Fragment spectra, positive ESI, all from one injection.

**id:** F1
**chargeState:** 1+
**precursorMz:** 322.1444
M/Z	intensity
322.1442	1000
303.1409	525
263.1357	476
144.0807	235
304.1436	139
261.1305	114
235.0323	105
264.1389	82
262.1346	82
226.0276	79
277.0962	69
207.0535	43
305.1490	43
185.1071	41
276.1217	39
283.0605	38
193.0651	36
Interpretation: No confident match or formula. Retention time: 1.6 min.

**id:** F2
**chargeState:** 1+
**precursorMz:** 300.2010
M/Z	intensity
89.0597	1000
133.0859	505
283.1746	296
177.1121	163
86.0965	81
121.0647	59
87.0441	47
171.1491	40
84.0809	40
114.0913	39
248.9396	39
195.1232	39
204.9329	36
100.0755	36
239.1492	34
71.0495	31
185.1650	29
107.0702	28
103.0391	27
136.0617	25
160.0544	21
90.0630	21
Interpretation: Best structure, with high confidence: Hexaethylene glycol, OCCOCCOCCOCCOCCOCCO (C12H26O7, [M+NH4]+). Class: Organooxygen compounds. Retention time: 1.0 min.
Chance of each structure for C12H26O7 [M+NH4]+: 91% Hexaethylene glycol, OCCOCCOCCOCCOCCOCCO; 9% something else
Fragment ions: 87.0441 C4H7O2+; 89.0597 C4H9O2+ (piece *CCOCCO); 121.0647 C8H9O+; 283.1746 C12H27O7+ (loss of NH3)

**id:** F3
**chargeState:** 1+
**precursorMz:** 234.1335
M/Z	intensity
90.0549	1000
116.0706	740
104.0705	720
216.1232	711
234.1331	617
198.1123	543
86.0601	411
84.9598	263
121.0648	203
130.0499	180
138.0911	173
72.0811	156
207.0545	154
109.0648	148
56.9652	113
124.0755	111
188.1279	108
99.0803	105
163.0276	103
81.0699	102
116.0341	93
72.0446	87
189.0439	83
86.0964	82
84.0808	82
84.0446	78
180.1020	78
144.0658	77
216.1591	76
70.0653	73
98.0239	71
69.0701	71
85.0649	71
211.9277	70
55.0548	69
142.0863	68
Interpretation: C10H20NO5+; most likely C10H19NO5 as [M+H]+. No structure assigned. Retention time: 1.0 min.
Chance of each structure for C10H19NO5 [M+H]+: 17% CC(O)C(C)(C)C(O)C(=O)NCCC(=O)O; 83% something else
Fragment ions: 55.0548 C4H7+; 69.0701 C5H9+; 70.0653 C4H8N+; 72.0446 C3H6NO+; 72.0811 C4H10N+; 81.0699 C6H9+; 84.0446 C4H6NO+; 84.0808 C5H10N+; 85.0649 C5H9O+; 86.0601 C4H8NO+; 86.0964 C5H12N+; 90.0549 C3H8NO2+; 98.0239 C4H4NO2+; 99.0803 C6H11O+; 104.0705 C4H10NO2+; 109.0648 C7H9O+; 116.0341 C4H6NO3+; 116.0706 C5H10NO2+; 121.0648 C8H9O+; 124.0755 C7H10NO+; 130.0499 C5H8NO3+; 138.0911 C8H12NO+ (loss of C2H8O4); 142.0863 C7H12NO2+ (loss of C3H8O3); 144.0658 C6H10NO3+ (loss of C4H10O2); 180.1020 C10H14NO2+ (loss of 3 H2O); 188.1279 C9H18NO3+ (loss of CH2O2); 198.1123 C10H16NO3+ (loss of 2 H2O); 216.1232 C10H18NO4+ (loss of H2O); 234.1331 C10H20NO5+ precursor

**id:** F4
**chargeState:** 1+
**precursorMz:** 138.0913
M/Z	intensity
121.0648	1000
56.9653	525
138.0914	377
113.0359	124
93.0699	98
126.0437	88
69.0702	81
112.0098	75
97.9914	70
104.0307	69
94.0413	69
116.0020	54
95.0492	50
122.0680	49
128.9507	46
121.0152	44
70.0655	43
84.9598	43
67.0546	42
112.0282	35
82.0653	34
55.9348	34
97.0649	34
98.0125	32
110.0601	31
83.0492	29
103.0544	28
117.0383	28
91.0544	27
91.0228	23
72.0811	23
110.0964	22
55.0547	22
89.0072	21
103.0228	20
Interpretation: The ion is C8H12NO+. Possibly formed in the source. Retention time: 1.0 min.
Fragment ions: 67.0546 C5H7+ (loss of C3H5NO); 69.0702 C5H9+ (loss of C3H3NO); 70.0655 C4H8N+ (loss of C4H4O); 93.0699 C7H9+ (loss of CH3NO); 95.0492 C6H7O+ (loss of C2H5N); 121.0648 C8H9O+ (loss of NH3); 138.0914 C8H12NO+ precursor

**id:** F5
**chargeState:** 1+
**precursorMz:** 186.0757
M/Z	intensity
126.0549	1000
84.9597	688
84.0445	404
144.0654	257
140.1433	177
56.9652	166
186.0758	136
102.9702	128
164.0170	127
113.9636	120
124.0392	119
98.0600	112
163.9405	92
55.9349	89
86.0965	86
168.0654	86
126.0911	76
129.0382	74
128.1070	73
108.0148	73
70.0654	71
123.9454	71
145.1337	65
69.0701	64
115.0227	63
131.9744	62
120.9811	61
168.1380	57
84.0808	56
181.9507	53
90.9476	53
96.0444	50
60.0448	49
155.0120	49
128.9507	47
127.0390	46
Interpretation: The ion is C8H12NO4+. Retention time: 1.5 min.
Chance of each structure for C8H13NO5 [M+H-H2O]+: 16% CC(=O)NC1C2OCC(O2)C(O)C1O; 84% something else
Fragment ions: 60.0448 C2H6NO+; 69.0701 C5H9+; 70.0654 C4H8N+; 84.0445 C4H6NO+; 84.0808 C5H10N+; 86.0965 C5H12N+ (loss of C3O4); 96.0444 C5H6NO+ (loss of C3H6O3); 98.0600 C5H8NO+ (loss of C3H4O3); 124.0392 C6H6NO2+ (loss of C2H6O2); 126.0549 C6H8NO2+ (loss of C2H4O2); 127.0390 C6H7O3+ (loss of C2H5NO); 144.0654 C6H10NO3+ (loss of C2H2O); 168.0654 C8H10NO3+ (loss of H2O); 186.0758 C8H12NO4+ precursor

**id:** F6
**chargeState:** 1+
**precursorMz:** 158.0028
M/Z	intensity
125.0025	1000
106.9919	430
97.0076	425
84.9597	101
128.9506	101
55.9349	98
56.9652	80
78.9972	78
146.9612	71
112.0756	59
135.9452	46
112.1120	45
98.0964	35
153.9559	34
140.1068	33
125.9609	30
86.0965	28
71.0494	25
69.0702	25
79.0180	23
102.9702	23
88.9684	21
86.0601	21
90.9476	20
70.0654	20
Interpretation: No annotation. Retention time: 1.6 min.

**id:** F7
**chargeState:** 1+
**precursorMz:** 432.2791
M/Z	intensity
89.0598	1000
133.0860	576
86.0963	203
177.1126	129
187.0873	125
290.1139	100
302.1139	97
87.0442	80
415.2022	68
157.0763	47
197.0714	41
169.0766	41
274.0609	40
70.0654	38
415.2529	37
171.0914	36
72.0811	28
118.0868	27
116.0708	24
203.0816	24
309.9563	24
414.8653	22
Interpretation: The ion is C18H42NO10+. Class: Organooxygen compounds. Retention time: 1.0 min.
Fragment ions: 87.0442 C4H7O2+; 89.0598 C4H9O2+; 177.1126 C8H17O4+

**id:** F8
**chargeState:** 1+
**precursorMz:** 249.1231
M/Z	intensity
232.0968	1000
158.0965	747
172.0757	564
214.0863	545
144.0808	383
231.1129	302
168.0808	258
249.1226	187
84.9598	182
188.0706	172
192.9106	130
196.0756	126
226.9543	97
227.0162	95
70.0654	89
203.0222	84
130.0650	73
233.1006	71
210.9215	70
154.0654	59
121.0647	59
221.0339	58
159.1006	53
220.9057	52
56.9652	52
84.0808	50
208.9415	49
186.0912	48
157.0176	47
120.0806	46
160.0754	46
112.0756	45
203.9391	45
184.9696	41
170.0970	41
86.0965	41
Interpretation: C13H17N2O3+; most likely C13H16N2O3 as [M+H]+. No structure assigned. Retention time: 1.0 min.
Chance of each structure for C13H16N2O3 [M+H]+: 19% 2-amino-3-[2-(2-hydroxyethyl)-1H-indol-3-yl]propanoic acid, NC(Cc1c(CCO)[nH]c2ccccc12)C(=O)O; 3% NC(CC12OCCC1Nc1ccccc12)C(=O)O; 3% NC(CC12CCOC1Nc1ccccc12)C(=O)O; 75% something else
Fragment ions: 70.0654 C4H8N+; 84.0808 C5H10N+; 86.0965 C5H12N+; 112.0756 C6H10NO+; 120.0806 C8H10N+; 121.0647 C8H9O+; 130.0650 C9H8N+; 144.0808 C10H10N+; 154.0654 C11H8N+ (loss of C2H9NO3); 158.0965 C11H12N+ (loss of C2H5NO3); 160.0754 C10H10NO+ (loss of C3H7NO2); 168.0808 C12H10N+ (loss of CH7NO3); 170.0970 C12H12N+ (loss of CH5NO3); 172.0757 C11H10NO+ (loss of C2H7NO2); 186.0912 C12H12NO+ (loss of CH5NO2); 188.0706 C11H10NO2+ (loss of C2H7NO); 196.0756 C13H10NO+ (loss of 2 H2O + NH3); 214.0863 C13H12NO2+ (loss of H2O + NH3); 231.1129 C13H15N2O2+ (loss of H2O); 232.0968 C13H14NO3+ (loss of NH3); 249.1226 C13H17N2O3+ precursor

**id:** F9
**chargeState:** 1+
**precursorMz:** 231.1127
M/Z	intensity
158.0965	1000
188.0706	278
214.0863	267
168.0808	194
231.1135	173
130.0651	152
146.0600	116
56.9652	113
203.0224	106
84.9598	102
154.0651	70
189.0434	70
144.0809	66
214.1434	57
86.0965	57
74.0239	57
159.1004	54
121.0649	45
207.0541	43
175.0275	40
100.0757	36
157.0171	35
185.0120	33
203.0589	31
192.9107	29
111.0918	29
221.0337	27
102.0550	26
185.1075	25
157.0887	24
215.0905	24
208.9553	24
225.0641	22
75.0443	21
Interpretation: Formula C13H14N2O2, ion [M+H]+. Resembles Tetrahydroharman-3-carboxylic acid (CC1NC(C(=O)O)Cc2c1[nH]c1ccccc21) but not peak for peak; possibly an isomer. Retention time: 1.7 min.
Fragment ions: 74.0239 C2H4NO2+; 102.0550 C4H8NO2+; 130.0651 C9H8N+; 144.0809 C10H10N+ (loss of C3H5NO2); 146.0600 C9H8NO+ (loss of C4H7NO); 154.0651 C11H8N+ (loss of C2H7NO2); 158.0965 C11H12N+ (loss of C2H3NO2); 168.0808 C12H10N+ (loss of CH5NO2); 185.1075 C12H13N2+ (loss of CH2O2); 188.0706 C11H10NO2+ (loss of C2H5N); 214.0863 C13H12NO2+ (loss of NH3); 231.1135 C13H15N2O2+ precursor

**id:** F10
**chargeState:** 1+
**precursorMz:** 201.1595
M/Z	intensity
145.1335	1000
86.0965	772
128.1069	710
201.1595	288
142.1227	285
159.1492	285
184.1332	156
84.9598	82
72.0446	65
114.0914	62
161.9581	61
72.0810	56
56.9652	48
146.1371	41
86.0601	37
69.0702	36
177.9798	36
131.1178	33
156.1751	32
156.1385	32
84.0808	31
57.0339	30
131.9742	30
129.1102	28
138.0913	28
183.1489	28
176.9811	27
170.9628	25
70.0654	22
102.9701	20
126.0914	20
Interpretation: The ion is C10H21N2O2+. Retention time: 1.1 min.
Fragment ions: 72.0446 C3H6NO+; 72.0810 C4H10N+; 86.0965 C5H12N+; 114.0914 C6H12NO+ (loss of C4H9NO); 128.1069 C7H14NO+ (loss of C3H7NO); 142.1227 C8H16NO+ (loss of C2H5NO); 145.1335 C7H17N2O+ (loss of C3H4O); 159.1492 C8H19N2O+ (loss of C2H2O); 184.1332 C10H18NO2+ (loss of NH3); 201.1595 C10H21N2O2+ precursor

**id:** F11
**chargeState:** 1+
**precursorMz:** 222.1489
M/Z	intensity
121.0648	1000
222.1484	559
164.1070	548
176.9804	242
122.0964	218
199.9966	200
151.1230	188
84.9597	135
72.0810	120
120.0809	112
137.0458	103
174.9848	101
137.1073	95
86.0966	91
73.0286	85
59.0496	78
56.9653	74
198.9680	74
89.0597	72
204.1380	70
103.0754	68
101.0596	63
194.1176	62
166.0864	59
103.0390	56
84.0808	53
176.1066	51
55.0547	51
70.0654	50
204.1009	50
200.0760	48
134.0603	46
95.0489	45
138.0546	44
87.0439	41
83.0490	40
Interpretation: The ion is C13H20NO2+. Retention time: 0.9 min.
Fragment ions: 55.0547 C4H7+; 59.0496 C3H7O+; 70.0654 C4H8N+; 72.0810 C4H10N+; 73.0286 C3H5O2+; 83.0490 C5H7O+; 84.0808 C5H10N+; 86.0966 C5H12N+; 87.0439 C4H7O2+; 95.0489 C6H7O+; 101.0596 C5H9O2+; 103.0754 C5H11O2+; 120.0809 C8H10N+; 121.0648 C8H9O+; 122.0964 C8H12N+; 134.0603 C8H8NO+ (loss of C5H12O); 138.0546 C7H8NO2+ (loss of C6H12); 164.1070 C10H14NO+ (loss of C3H6O); 166.0864 C9H12NO2+ (loss of C4H8); 176.1066 C11H14NO+ (loss of C2H6O); 194.1176 C11H16NO2+ (loss of C2H4); 204.1380 C13H18NO+ (loss of H2O); 222.1484 C13H20NO2+ precursor

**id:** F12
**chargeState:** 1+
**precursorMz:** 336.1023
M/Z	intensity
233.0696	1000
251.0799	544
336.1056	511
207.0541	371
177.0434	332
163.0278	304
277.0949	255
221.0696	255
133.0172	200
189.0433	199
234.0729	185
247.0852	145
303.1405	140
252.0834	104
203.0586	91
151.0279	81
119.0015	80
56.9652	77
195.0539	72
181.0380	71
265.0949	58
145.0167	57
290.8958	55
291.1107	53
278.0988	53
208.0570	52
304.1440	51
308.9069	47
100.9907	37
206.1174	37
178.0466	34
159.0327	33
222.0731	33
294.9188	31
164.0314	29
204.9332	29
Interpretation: Unknown. Retention time: 1.6 min.

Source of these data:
Source: Homo sapiens
Acquired on: Q Exactive
Study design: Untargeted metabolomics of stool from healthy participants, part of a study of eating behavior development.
Clinical group: healthy
Method: C18 RP-UHPLC, Q Exactive, positive mode
Material: stool
Extract: ethanol-water (9:1)
Project: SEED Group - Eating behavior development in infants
Tags: Metabolomics
